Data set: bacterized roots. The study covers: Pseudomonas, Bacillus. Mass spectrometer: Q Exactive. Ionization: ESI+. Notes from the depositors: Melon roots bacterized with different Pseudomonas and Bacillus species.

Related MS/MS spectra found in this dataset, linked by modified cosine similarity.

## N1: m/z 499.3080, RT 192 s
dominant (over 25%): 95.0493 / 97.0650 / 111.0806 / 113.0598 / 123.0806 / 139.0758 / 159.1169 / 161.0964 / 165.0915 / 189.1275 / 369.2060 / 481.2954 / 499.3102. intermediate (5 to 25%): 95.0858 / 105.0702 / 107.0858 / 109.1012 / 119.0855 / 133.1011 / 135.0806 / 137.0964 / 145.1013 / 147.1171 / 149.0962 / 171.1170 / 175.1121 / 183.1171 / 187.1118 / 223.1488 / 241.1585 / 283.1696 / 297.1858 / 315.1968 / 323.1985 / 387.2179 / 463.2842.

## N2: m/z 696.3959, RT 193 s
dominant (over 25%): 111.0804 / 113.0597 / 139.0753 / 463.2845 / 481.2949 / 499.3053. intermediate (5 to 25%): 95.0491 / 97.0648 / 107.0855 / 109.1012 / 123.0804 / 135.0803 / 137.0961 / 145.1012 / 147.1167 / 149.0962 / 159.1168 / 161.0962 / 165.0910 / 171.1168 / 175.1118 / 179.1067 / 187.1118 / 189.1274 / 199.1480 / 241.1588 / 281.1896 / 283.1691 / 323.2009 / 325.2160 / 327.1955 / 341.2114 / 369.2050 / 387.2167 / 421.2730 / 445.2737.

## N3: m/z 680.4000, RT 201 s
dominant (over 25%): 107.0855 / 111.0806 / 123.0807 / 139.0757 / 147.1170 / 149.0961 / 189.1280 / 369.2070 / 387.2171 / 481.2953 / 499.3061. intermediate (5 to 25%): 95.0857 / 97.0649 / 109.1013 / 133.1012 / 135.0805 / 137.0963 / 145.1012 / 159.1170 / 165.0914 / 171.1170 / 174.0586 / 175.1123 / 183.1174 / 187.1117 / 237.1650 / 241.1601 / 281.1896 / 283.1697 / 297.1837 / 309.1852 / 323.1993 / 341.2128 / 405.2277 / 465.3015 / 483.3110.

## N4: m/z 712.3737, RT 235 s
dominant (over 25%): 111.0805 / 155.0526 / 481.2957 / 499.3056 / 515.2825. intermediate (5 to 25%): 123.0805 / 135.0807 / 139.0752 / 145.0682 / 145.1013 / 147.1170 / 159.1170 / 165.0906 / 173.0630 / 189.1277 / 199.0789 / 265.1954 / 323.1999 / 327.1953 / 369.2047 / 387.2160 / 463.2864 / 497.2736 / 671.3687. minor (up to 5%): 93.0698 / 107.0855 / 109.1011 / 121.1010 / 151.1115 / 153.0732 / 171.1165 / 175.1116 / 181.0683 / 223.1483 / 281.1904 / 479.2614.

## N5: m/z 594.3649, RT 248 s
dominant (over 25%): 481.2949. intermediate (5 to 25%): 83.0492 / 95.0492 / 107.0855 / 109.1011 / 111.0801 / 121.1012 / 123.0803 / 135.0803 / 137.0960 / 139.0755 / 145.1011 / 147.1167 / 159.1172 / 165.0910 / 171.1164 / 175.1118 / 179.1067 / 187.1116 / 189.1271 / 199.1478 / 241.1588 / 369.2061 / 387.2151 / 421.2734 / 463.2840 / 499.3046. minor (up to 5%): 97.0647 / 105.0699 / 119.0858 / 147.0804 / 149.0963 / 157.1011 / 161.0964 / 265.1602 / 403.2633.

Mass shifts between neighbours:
N2 vs N1: delta m/z 197.0879, +C6H15NO6
N2 vs N5: delta m/z 102.0309, +C4H6O3
N2 vs N3: delta m/z 15.9958, +O
N4 vs N2: delta m/z 15.9778, +S -O

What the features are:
N2: C36H54O12, [M+NH4]+: arvenin III or an isomer (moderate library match). C1(O)C(OC2CC3C(=CCC4C3(C)C(=O)CC3(C)C(C(C)(O)C(=O)C=CC(C)(C)O)C(O)CC43C)C(C)(C)C2=O)OC(CO)C(O)C1O
N1: Composition C30H43O6+; not identified further. Class: Steroids and steroid derivatives.
N5: C32H52NO9+; most likely C32H48O9 as [M+NH4]+. No structure assigned. Class: Steroids and steroid derivatives.
N3: Fragment formulas: 499.3061 C30H43O6+, 387.2171 C23H31O5+, 189.1280 C13H17O+, 111.0806 C7H11O+. C36H58NO11+; most likely C36H54O11 as [M+NH4]+. No structure assigned. Class: Steroids and steroid derivatives.
N4: analog of N2 with +S -O: C36H54O11S as [M+NH4]+ (level 3).
